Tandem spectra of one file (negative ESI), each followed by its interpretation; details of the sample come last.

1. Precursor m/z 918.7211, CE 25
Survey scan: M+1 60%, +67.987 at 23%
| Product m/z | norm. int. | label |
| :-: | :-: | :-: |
| 255.2339 | 999 | C16H31O2- |
| 367.3617 | 47 |  |
| 395.3905 | 493 | C26H51O2- |
| 858.7019 | 457 |  |
| 909.5215 | 50 |  |
Identity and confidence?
phosphatidylcholine; PC 16:0_26:0; C50H100NO8P; [M+HCOO]-. Eluted at 15.7 min.

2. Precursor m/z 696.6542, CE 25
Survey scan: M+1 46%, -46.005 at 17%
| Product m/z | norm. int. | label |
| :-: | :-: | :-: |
| 96.1244 | 154 |  |
| 109.8417 | 181 |  |
| 169.1193 | 156 |  |
| 301.9015 | 307 |  |
| 650.6460 | 999 | C42H84NO3- (loss of CH2O2) |
What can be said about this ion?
Ion formula C43H86NO5-; adduct and structure open. Likely class: Sphingolipids. Eluted at 15.7 min.

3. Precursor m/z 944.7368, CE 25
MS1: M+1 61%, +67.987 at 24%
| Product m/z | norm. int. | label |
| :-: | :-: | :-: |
| 281.2498 | 999 | C18H33O2- |
| 395.3909 | 325 | C26H51O2- |
| 620.4664 | 50 | C33H67NO7P- |
| 884.7144 | 640 | C51H99NO8P- (loss of C2H4O2) |
Identity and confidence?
Head-group and chain ions give phosphatidylcholine: PC 18:1_26:0, C52H102NO8P, [M+HCOO]-. Eluted at 15.8 min.

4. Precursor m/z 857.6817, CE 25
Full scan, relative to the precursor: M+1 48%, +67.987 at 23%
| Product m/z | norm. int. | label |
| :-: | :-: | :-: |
| 168.0429 | 143 | C4H11NO4P- |
| 281.2493 | 208 | C18H33O2- |
| 284.7409 | 130 |  |
| 309.2795 | 220 |  |
| 320.1523 | 95 | C17H22NO5- |
| 442.6530 | 99 |  |
| 462.6711 | 103 |  |
| 750.1791 | 104 |  |
| 797.6584 | 999 | C46H90N2O6P- (loss of C2H4O2) |
| 844.4900 | 104 |  |
Which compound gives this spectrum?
sphingomyelin; SM 42:2;O2; C47H93N2O6P; [M+HCOO]-. Eluted at 15.8 min.

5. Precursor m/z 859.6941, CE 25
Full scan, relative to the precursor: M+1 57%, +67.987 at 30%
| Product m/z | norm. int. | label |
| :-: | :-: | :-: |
| 78.9582 | 57 |  |
| 106.9096 | 56 |  |
| 112.9852 | 85 |  |
| 149.1077 | 46 |  |
| 168.0426 | 185 | C4H11NO4P- |
| 255.2345 | 77 | C16H31O2- |
| 256.7135 | 47 |  |
| 799.6763 | 999 |  |
What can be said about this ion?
SM 42:1;O2, C47H95N2O6P, [M+HCOO]-; sphingomyelin by its class-specific fragments. Only the total of carbons and double bonds is known. Eluted at 15.8 min.

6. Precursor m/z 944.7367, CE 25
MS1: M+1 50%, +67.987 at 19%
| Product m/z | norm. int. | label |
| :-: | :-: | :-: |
| 87.9622 | 43 |  |
| 281.2496 | 999 | C18H33O2- |
| 395.3899 | 285 | C26H51O2- |
| 463.9916 | 46 |  |
| 884.7126 | 326 | C51H99NO8P- (loss of C2H4O2) |
What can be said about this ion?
Lipid: PC 18:1_26:0 (C52H102NO8P, [M+HCOO]-). Eluted at 15.9 min.

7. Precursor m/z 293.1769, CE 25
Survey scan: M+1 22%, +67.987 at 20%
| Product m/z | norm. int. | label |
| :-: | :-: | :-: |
| 89.0237 | 174 | C3H5O3- |
| 127.1052 | 42 |  |
| 157.0117 | 165 |  |
| 220.1476 | 162 | C14H20O2-• |
| 221.1557 | 656 | C14H21O2- (loss of C3H4O2) |
| 236.1061 | 999 | C13H16O4-• |
| 236.1321 | 75 |  |
| 293.1776 | 336 | precursor |
Identity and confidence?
Ion C17H25O4-, likely [M-H]- of C17H26O4; structure open. Eluted at 15.9 min.

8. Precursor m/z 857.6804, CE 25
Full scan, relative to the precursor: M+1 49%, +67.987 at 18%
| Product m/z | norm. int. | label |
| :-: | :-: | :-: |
| 168.0428 | 261 | C4H11NO4P- |
| 170.1064 | 151 |  |
| 281.2482 | 181 |  |
| 427.1171 | 178 |  |
| 797.6606 | 999 |  |
Annotation?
[M+HCOO]- of SM 42:2;O2, C47H93N2O6P (rule-based lipid annotation). Eluted at 16.0 min.

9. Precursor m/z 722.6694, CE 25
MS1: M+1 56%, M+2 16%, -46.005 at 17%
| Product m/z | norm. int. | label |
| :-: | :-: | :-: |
| 79.0363 | 174 |  |
| 303.2350 | 309 |  |
| 420.4166 | 243 |  |
| 478.3473 | 173 |  |
| 676.6628 | 999 | C44H86NO3- (loss of CH2O2) |
What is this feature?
Ion formula C45H88NO5-; adduct and structure open. Eluted at 16.0 min.

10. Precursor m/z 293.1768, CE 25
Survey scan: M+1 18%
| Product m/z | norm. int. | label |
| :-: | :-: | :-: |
| 79.9059 | 46 |  |
| 89.0234 | 66 |  |
| 117.0801 | 56 |  |
| 220.1474 | 146 | C14H20O2-• |
| 221.1551 | 727 | C14H21O2- (loss of C3H4O2) |
| 236.1059 | 999 | C13H16O4-• |
| 240.8530 | 46 |  |
| 249.0946 | 45 |  |
| 293.1788 | 303 | precursor |
Best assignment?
Ion formula C17H25O4-; adduct and structure open. Eluted at 16.0 min.

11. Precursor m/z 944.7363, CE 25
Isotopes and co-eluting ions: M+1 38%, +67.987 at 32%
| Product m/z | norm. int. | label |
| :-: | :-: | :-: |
| 281.2491 | 999 | C18H33O2- |
| 301.9004 | 509 |  |
| 395.3884 | 215 |  |
| 884.7153 | 292 | C51H99NO8P- (loss of C2H4O2) |
Which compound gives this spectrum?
Ion C53H103NO10P-, likely [M+HCOO]- of C52H102NO8P; structure open. Likely class: Glycerophospholipids. Eluted at 16.1 min.

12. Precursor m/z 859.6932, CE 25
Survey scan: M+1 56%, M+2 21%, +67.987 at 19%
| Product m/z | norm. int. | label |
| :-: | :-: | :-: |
| 168.0429 | 304 | C4H11NO4P- |
| 231.8732 | 97 |  |
| 302.1219 | 94 |  |
| 352.3148 | 85 |  |
| 381.2221 | 109 | C21H34O4P- |
| 766.0927 | 129 |  |
| 799.6743 | 999 | C46H92N2O6P- (loss of C2H4O2) |
Which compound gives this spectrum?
SM 42:1;O2, C47H95N2O6P, [M+HCOO]-; sphingomyelin by its class-specific fragments. Eluted at 16.1 min.

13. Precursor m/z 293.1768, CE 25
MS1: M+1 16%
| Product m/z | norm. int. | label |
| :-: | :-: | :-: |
| 89.0238 | 155 | C3H5O3- |
| 142.9897 | 50 |  |
| 157.0117 | 108 |  |
| 220.1478 | 171 | C14H20O2-• |
| 221.1551 | 702 | C14H21O2- (loss of C3H4O2) |
| 236.1061 | 999 | C13H16O4-• |
| 286.1763 | 46 |  |
| 293.1780 | 388 | precursor |
Identity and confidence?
Ion C17H25O4-, likely [M-H]- of C17H26O4; structure open. Eluted at 16.2 min.

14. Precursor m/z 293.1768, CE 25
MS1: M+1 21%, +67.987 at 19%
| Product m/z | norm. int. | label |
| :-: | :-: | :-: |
| 89.0236 | 151 |  |
| 102.1152 | 41 |  |
| 157.0119 | 163 |  |
| 159.1785 | 50 |  |
| 164.9264 | 69 |  |
| 220.1473 | 199 | C14H20O2-• |
| 221.1552 | 739 | C14H21O2- (loss of C3H4O2) |
| 236.1061 | 999 | C13H16O4-• |
| 293.1788 | 358 | precursor |
Best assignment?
Ion C17H25O4-, likely [M-H]- of C17H26O4; structure open. Eluted at 16.3 min.

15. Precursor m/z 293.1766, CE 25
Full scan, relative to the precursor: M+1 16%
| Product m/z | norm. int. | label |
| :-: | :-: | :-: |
| 117.9958 | 100 |  |
| 126.0263 | 84 |  |
| 181.9287 | 88 |  |
| 220.1468 | 122 | C14H20O2-• |
| 221.1554 | 725 | C14H21O2- (loss of C3H4O2) |
| 236.1064 | 999 | C13H16O4-• |
| 293.1793 | 331 | precursor |
Identity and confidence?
Ion C17H25O4-, likely [M-H]- of C17H26O4; structure open. Eluted at 16.4 min.
Candidates for C17H26O4 [M-H]-, with the chance of each: CC(C)(C)C1=CC(O)(CCC(=O)O)C=C(C(C)(C)C)C1=O: 0.18 | CCOC(=O)C1=CC(O)(C(C)(C)C)C(=O)C(C(C)(C)C)=C1: 0.04 | (3,5-ditert-butyl-4-hydroxyphenyl) 3-hydroxypropanoate, CC(C)(C)c1cc(OC(=O)CCO)cc(C(C)(C)C)c1O: 0.04 | something else: 0.74

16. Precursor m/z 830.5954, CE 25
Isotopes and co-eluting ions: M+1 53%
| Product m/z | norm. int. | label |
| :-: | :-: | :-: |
| 228.7716 | 103 |  |
| 269.2047 | 92 |  |
| 281.2498 | 999 | C18H33O2- |
| 560.4328 | 111 | C34H58NO5- |
| 693.2325 | 103 |  |
| 770.5760 | 256 |  |
| 780.8539 | 113 |  |
| 799.2579 | 100 |  |
What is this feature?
PC 18:1_18:1, C44H84NO8P, [M+HCOO]-; phosphatidylcholine by its class-specific fragments. Eluted at 16.4 min.

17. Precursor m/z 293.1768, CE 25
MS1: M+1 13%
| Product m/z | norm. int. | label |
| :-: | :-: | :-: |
| 89.0236 | 75 |  |
| 112.9189 | 53 |  |
| 120.9904 | 46 |  |
| 157.0116 | 54 |  |
| 219.7733 | 48 |  |
| 220.1475 | 171 | C14H20O2-• |
| 221.1553 | 657 | C14H21O2- (loss of C3H4O2) |
| 236.1059 | 999 | C13H16O4-• |
| 245.2038 | 46 |  |
| 293.1785 | 330 | precursor |
Annotation?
Ion C17H25O4-, likely [M-H]- of C17H26O4; structure open. Eluted at 16.5 min.
Candidates for C17H26O4 [M-H]-, with the chance of each: CC(C)(C)C1=CC(O)(CCC(=O)O)C=C(C(C)(C)C)C1=O: 0.18 | CCOC(=O)C1=CC(O)(C(C)(C)C)C(=O)C(C(C)(C)C)=C1: 0.04 | (3,5-ditert-butyl-4-hydroxyphenyl) 3-hydroxypropanoate, CC(C)(C)c1cc(OC(=O)CCO)cc(C(C)(C)C)c1O: 0.04 | something else: 0.74

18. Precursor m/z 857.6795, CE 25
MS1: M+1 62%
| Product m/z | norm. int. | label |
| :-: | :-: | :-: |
| 108.8434 | 182 |  |
| 168.0437 | 403 | C4H11NO4P- |
| 195.8908 | 197 |  |
| 394.2780 | 205 |  |
| 537.4144 | 228 |  |
| 728.1551 | 202 |  |
| 797.6597 | 999 |  |
| 813.3391 | 209 |  |
Best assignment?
[M+HCOO]- of SM 42:2;O2, C47H93N2O6P (rule-based lipid annotation). Eluted at 16.5 min.

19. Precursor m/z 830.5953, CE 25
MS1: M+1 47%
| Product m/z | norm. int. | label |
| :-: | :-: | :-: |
| 99.8864 | 66 |  |
| 170.8087 | 71 |  |
| 281.2497 | 999 | C18H33O2- |
| 297.0985 | 78 | C14H17O7- |
| 303.8783 | 72 |  |
| 420.1320 | 81 |  |
| 668.6686 | 86 |  |
| 699.3651 | 84 |  |
| 770.5735 | 142 | C43H81NO8P- (loss of C2H4O2) |
Which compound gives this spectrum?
Head-group and chain ions give phosphatidylcholine: PC 18:1_18:1, C44H84NO8P, [M+HCOO]-. Eluted at 16.6 min.

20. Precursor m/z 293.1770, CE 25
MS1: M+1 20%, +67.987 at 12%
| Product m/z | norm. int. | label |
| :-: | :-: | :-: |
| 89.0235 | 147 |  |
| 116.0768 | 40 |  |
| 156.9989 | 46 |  |
| 157.0119 | 151 |  |
| 215.0207 | 107 |  |
| 220.1472 | 165 | C14H20O2-• |
| 221.1550 | 755 | C14H21O2- (loss of C3H4O2) |
| 236.1057 | 999 | C13H16O4-• |
| 250.9878 | 64 |  |
| 293.1796 | 414 | precursor |
What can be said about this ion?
Ion C17H25O4-, likely [M-H]- of C17H26O4; structure open. Eluted at 16.6 min.

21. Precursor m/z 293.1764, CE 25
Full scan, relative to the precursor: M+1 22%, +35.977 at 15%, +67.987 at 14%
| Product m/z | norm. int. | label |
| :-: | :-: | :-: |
| 89.0520 | 57 |  |
| 220.1471 | 173 | C14H20O2-• |
| 221.1550 | 711 | C14H21O2- (loss of C3H4O2) |
| 236.1063 | 999 | C13H16O4-• |
| 293.1780 | 322 | precursor |
Which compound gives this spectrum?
Ion C17H25O4-, likely [M-H]- of C17H26O4; structure open. Eluted at 16.8 min.
Candidates for C17H26O4 [M-H]-, with the chance of each: CC(C)(C)C1=CC(O)(CCC(=O)O)C=C(C(C)(C)C)C1=O: 0.19 | CCOC(=O)C1=CC(O)(C(C)(C)C)C(=O)C(C(C)(C)C)=C1: 0.04 | (3,5-ditert-butyl-4-hydroxyphenyl) 3-hydroxypropanoate, CC(C)(C)c1cc(OC(=O)CCO)cc(C(C)(C)C)c1O: 0.04 | something else: 0.73

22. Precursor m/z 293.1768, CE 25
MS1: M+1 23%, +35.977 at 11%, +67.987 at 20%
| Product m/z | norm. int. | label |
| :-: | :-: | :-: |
| 89.0238 | 147 | C3H5O3- |
| 157.0119 | 111 |  |
| 220.1477 | 221 | C14H20O2-• |
| 221.1552 | 705 | C14H21O2- (loss of C3H4O2) |
| 236.1059 | 999 | C13H16O4-• |
| 286.8909 | 64 |  |
| 293.1775 | 434 | precursor |
Best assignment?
Ion formula C17H25O4-; adduct and structure open. Eluted at 16.9 min.

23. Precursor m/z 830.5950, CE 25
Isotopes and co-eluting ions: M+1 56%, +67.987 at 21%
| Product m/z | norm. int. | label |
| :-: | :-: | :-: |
| 215.1621 | 212 |  |
| 281.2499 | 999 | C18H33O2- |
| 300.2364 | 86 |  |
| 334.8453 | 94 |  |
| 405.0100 | 91 |  |
| 661.6512 | 78 | C44H85O3- |
| 770.5748 | 255 | C43H81NO8P- (loss of C2H4O2) |
What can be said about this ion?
[M+HCOO]- of PC 18:1_18:1, C44H84NO8P (rule-based lipid annotation). Eluted at 16.9 min.

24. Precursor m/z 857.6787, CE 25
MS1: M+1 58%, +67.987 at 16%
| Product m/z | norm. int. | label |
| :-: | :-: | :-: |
| 144.8960 | 167 |  |
| 168.0442 | 358 | C4H11NO4P- |
| 215.1921 | 229 |  |
| 254.9751 | 194 |  |
| 290.2163 | 192 |  |
| 797.6577 | 999 | C46H90N2O6P- (loss of C2H4O2) |
Annotation?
Fragments are those of a sphingomyelin. Mass fits SM 42:2;O2, C47H93N2O6P, as [M+HCOO]-. Eluted at 17.0 min.

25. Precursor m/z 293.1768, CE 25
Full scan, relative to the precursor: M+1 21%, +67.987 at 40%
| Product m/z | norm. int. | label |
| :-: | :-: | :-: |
| 89.0235 | 196 |  |
| 157.0117 | 154 |  |
| 220.1463 | 126 |  |
| 221.1550 | 659 | C14H21O2- (loss of C3H4O2) |
| 236.1060 | 999 | C13H16O4-• |
| 269.9180 | 47 |  |
| 293.1791 | 333 | precursor |
What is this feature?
Ion C17H25O4-, likely [M-H]- of C17H26O4; structure open. Eluted at 17.0 min.

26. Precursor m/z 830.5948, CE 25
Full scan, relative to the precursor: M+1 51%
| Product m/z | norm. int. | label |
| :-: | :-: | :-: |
| 85.9875 | 75 |  |
| 118.9421 | 80 |  |
| 257.9862 | 84 |  |
| 281.2500 | 999 | C18H33O2- |
| 770.5758 | 208 |  |
What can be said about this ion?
Lipid: PC 18:1_18:1 (C44H84NO8P, [M+HCOO]-). Double-bond positions are not determined. Eluted at 17.1 min.

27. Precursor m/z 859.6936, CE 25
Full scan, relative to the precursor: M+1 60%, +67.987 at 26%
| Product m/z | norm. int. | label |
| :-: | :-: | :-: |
| 112.0610 | 136 |  |
| 168.0431 | 294 | C4H11NO4P- |
| 236.1005 | 135 |  |
| 275.3055 | 158 |  |
| 537.0527 | 129 |  |
| 786.0204 | 149 |  |
| 799.6730 | 999 | C46H92N2O6P- (loss of C2H4O2) |
What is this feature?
Lipid: SM 42:1;O2 (C47H95N2O6P, [M+HCOO]-). Eluted at 17.1 min.

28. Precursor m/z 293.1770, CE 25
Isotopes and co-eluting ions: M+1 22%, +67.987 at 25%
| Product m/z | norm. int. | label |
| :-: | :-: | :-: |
| 89.0233 | 130 |  |
| 107.1256 | 51 |  |
| 119.0292 | 46 |  |
| 157.0119 | 176 |  |
| 220.1474 | 161 | C14H20O2-• |
| 221.1554 | 593 | C14H21O2- (loss of C3H4O2) |
| 236.1062 | 999 | C13H16O4-• |
| 293.1787 | 335 | precursor |
Which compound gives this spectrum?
Ion C17H25O4-, likely [M-H]- of C17H26O4; structure open. Eluted at 17.1 min.

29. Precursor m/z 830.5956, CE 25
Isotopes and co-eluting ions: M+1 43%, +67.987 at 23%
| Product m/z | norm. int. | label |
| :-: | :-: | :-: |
| 215.1932 | 98 |  |
| 257.7236 | 82 |  |
| 267.0191 | 83 |  |
| 281.2495 | 999 | C18H33O2- |
| 770.5734 | 294 | C43H81NO8P- (loss of C2H4O2) |
What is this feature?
[M+HCOO]- of PC 18:1_18:1, C44H84NO8P (rule-based lipid annotation). Eluted at 17.2 min.

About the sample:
Sample origin: Homo sapiens
Mass spectrometer: ABI Sciex 6600 TripleTOF
Strain: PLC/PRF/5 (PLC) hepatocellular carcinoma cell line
Genotype: circLARP2 knockout
Material: Cultured cells
Sample: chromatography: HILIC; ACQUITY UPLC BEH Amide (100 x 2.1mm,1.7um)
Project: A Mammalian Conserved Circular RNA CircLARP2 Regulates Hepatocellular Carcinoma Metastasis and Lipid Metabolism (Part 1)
